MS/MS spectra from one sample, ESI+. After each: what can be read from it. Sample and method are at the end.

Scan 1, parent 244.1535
ABUNDANT, 50-100%: m/z 227.127 [C12H19O4+ (loss of NH3)]
LESS ABUNDANT, 10-50%: m/z 121.101 [C9H13+ (loss of C3H9NO4)], 135.117 [C10H15+ (loss of C2H7NO4)], 139.111 [C9H15O+ (loss of C3H7NO3)], 163.111 [C11H15O+ (loss of CH7NO3)], 181.122 [C11H17O2+ (loss of CH5NO2)], 185.117 [C10H17O3+ (loss of C2H5NO)], 191.106 [C12H15O2+ (loss of 2 H2O + NH3)], 209.117 [C12H17O3+ (loss of H2O + NH3)], 244.154 [precursor]
LOW ABUNDANCE, 0-10%: m/z 107.049 [C7H7O+ (loss of C5H15NO3)], 111.117 [C8H15+ (loss of C4H7NO4)], 145.101 [C11H13+ (loss of CH9NO4)], 173.096 [C12H13O+ (loss of H9NO3)], 208.133 [C12H18NO2+ (loss of 2 H2O)]
What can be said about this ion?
Composition C12H22NO4+; not identified further. Elutes at 178 s.

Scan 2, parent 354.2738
ABUNDANT, 50-100%: m/z 354.275 [precursor]
LESS ABUNDANT, 10-50%: m/z 183.149 [C10H19N2O+ (loss of C9H17NO2)], 319.238 [C19H31N2O2+ (loss of H2O + NH3)], 336.264 [C19H34N3O2+ (loss of H2O)], 337.248 [C19H33N2O3+ (loss of NH3)]
LOW ABUNDANCE, 0-10%: m/z 103.075 [C5H11O2+], 166.122 [C10H16NO+ (loss of C9H20N2O2)], 171.149 [C9H19N2O+ (loss of C10H17NO2)], 201.160 [C10H21N2O2+ (loss of C9H15NO)], 301.227 [C19H29N2O+ (loss of 2 H2O + NH3)], 302.211, 320.222, 322.249 [C18H32N3O2+ (loss of CH4O)], 326.280 [C18H36N3O2+ (loss of CO)]
Annotation?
Ion C19H36N3O3+, likely [M+H]+ of C19H35N3O3; structure open. Elutes at 253 s.

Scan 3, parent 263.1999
ABUNDANT, 50-100%: m/z 263.200 [precursor]
LESS ABUNDANT, 10-50%: m/z 203.179 [C15H23+ (loss of C2H4O2)], 245.189 [C17H25O+ (loss of H2O)]
LOW ABUNDANCE, 0-10%: m/z 93.070 [C7H9+ (loss of C10H18O2)], 95.085 [C7H11+ (loss of C10H16O2)], 105.070 [C8H9+ (loss of C9H18O2)], 107.085 [C8H11+ (loss of C9H16O2)], 109.101 [C8H13+ (loss of C9H14O2)], 119.085 [C9H11+ (loss of C8H16O2)], 121.101 [C9H13+ (loss of C8H14O2)], 123.117 [C9H15+ (loss of C8H12O2)], 131.085 [C10H11+ (loss of C7H16O2)], 133.101 [C10H13+ (loss of C7H14O2)], 135.117 [C10H15+ (loss of C7H12O2)], 147.080 [C10H11O+ (loss of C7H16O)], 147.117 [C11H15+ (loss of C6H12O2)], 149.096 [C10H13O+ (loss of C7H14O)], 149.132 [C11H17+ (loss of C6H10O2)], 157.101, 161.096 [C11H13O+ (loss of C6H14O)], 161.132 [C12H17+ (loss of C5H10O2)], 163.148 [C12H19+ (loss of C5H8O2)], 165.091 [C10H13O2+ (loss of C7H14)], 171.116, 175.112 [C12H15O+ (loss of C5H12O)], 179.106 [C11H15O2+ (loss of C6H12)], 185.132 [C14H17+ (loss of C3H10O2)], 189.127 [C13H17O+ (loss of C4H10O)], 193.122 [C12H17O2+ (loss of C5H10)], 207.137 [C13H19O2+ (loss of C4H8)], 217.158 [C15H21O+ (loss of C2H6O)], 217.195 [C16H25+ (loss of CH2O2)], 220.088, 221.153 [C14H21O2+ (loss of C3H6)], 227.179 [C17H23+ (loss of 2 H2O)], 245.226
What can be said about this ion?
Composition C17H27O2+; not identified further. Elutes at 509 s.

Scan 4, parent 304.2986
ABUNDANT, 50-100%: m/z 304.299 [precursor]
LESS ABUNDANT, 10-50%: m/z 91.054 [C7H7+], 212.237 [C14H30N+ (loss of C7H8)]
What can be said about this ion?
[M]+ of C21H38N: Benzododecinium, CCCCCCCCCCCC[N+](C)(C)Cc1ccccc1, or an isomer much like it. Class: Benzene and substituted derivatives. Elutes at 690 s.
Ranked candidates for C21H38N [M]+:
- Benzododecinium, CCCCCCCCCCCC[N+](C)(C)Cc1ccccc1, p=0.97
- not listed, p=0.03

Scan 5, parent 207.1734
ABUNDANT, 50-100%: m/z 207.174 [precursor]
LESS ABUNDANT, 10-50%: m/z 95.085 [C7H11+ (loss of C7H12O)], 189.163 [C14H21+ (loss of H2O)]
LOW ABUNDANCE, 0-10%: m/z 93.070 [C7H9+ (loss of C7H14O)], 105.070 [C8H9+ (loss of C6H14O)], 107.085 [C8H11+ (loss of C6H12O)], 109.064 [C7H9O+ (loss of C7H14)], 109.101 [C8H13+ (loss of C6H10O)], 111.080 [C7H11O+ (loss of C7H12)], 119.085 [C9H11+ (loss of C5H12O)], 121.101 [C9H13+ (loss of C5H10O)], 123.080 [C8H11O+ (loss of C6H12)], 123.117 [C9H15+ (loss of C5H8O)], 125.015, 125.096 [C8H13O+ (loss of C6H10)], 133.101 [C10H13+ (loss of C4H10O)], 135.117 [C10H15+ (loss of C4H8O)], 137.096 [C9H13O+ (loss of C5H10)], 137.133 [C10H17+ (loss of C4H6O)], 138.994, 147.116 [C11H15+ (loss of C3H8O)], 149.132 [C11H17+ (loss of C3H6O)], 151.112 [C10H15O+ (loss of C4H8)], 151.148 [C11H19+ (loss of C3H4O)], 161.132 [C12H17+ (loss of C2H6O)], 163.148 [C12H19+ (loss of C2H4O)], 164.929, 165.113, 179.061
What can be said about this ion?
Ion C14H23O+, likely [M+H]+ of C14H22O; structure open. Elutes at 1272 s.

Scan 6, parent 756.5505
ABUNDANT, 50-100%: m/z 184.074 [C5H15NO4P+], 697.653
LESS ABUNDANT, 10-50%: m/z 503.360 [C30H49NO5+•], 575.936, 597.637, 696.788, 698.595, 699.849, 737.727, 738.705, 739.396
LOW ABUNDANCE, 0-10%: m/z 157.150, 208.078, 478.245, 573.482, 574.390, 631.731, 635.159, 657.457
Best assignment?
Fragments are those of a phosphatidylcholine. Mass fits PC 34:3, C42H78NO8P, as [M+H]+. Only the total of carbons and double bonds is known. Elutes at 2867 s.

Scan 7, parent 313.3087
ABUNDANT, 50-100%: m/z 95.085 [C7H11+], 97.101 [C7H13+], 103.075 [C5H11O2+], 313.307 [precursor]
LESS ABUNDANT, 10-50%: m/z 93.070 [C7H9+], 97.065 [C6H9O+], 101.060 [C5H9O2+], 107.085 [C8H11+], 109.101 [C8H13+], 111.080 [C7H11O+], 111.117 [C8H15+], 117.091 [C6H13O2+ (loss of C14H28)], 121.101 [C9H13+ (loss of C11H28O2)], 123.117 [C9H15+ (loss of C11H26O2)], 125.096 [C8H13O+ (loss of C12H28O)], 131.106 [C7H15O2+ (loss of C13H26)], 135.116 [C10H15+ (loss of C10H26O2)], 139.111 [C9H15O+ (loss of C11H26O)], 145.122 [C8H17O2+ (loss of C12H24)], 149.132 [C11H17+ (loss of C9H24O2)], 153.127 [C10H17O+ (loss of C10H24O)], 159.137 [C9H19O2+ (loss of C11H22)], 163.148 [C12H19+ (loss of C8H22O2)], 167.143 [C11H19O+ (loss of C9H22O)], 173.153 [C10H21O2+ (loss of C10H20)], 177.163, 181.158, 187.169 [C11H23O2+ (loss of C9H18)], 201.185 [C12H25O2+ (loss of C8H16)], 215.200 [C13H27O2+ (loss of C7H14)], 229.216 [C14H29O2+ (loss of C6H12)], 243.231 [C15H31O2+ (loss of C5H10)], 257.247 [C16H33O2+ (loss of C4H8)]
LOW ABUNDANCE, 0-10%: m/z 111.044, 115.075 [C6H11O2+ (loss of C14H30)], 195.173
What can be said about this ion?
Composition C20H41O2+; not identified further. Class: Fatty Acyls. Elutes at 2908 s.

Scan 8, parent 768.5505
ABUNDANT, 50-100%: m/z 627.533 [C41H71O4+ (loss of C2H8NO4P)]
LESS ABUNDANT, 10-50%: m/z 95.085 [C7H11+], 184.073 [C5H15NO4P+], 264.268 [C18H34N+], 265.271
LOW ABUNDANCE, 0-10%: m/z 91.054 [C7H7+], 105.070 [C8H9+], 109.101 [C8H13+], 119.085 [C9H11+], 123.117 [C9H15+], 203.179 [C15H23+], 239.236 [C16H31O+], 313.273 [C19H37O3+], 358.310 [C24H40NO+]
Identity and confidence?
Composition C43H79NO8P+; not identified further. Class: Glycerophospholipids. Elutes at 3311 s.

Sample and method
Source: Mus musculus
MS platform: LTQ Orbitrap Velos
Strain: C57BL/6J
Time: 6 days
Extract: MPLEx chloroform/methanol, lipid phase
Material: brain cortex
Method: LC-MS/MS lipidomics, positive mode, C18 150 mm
Treatment: West Nile virus E218A mutant
Dataset: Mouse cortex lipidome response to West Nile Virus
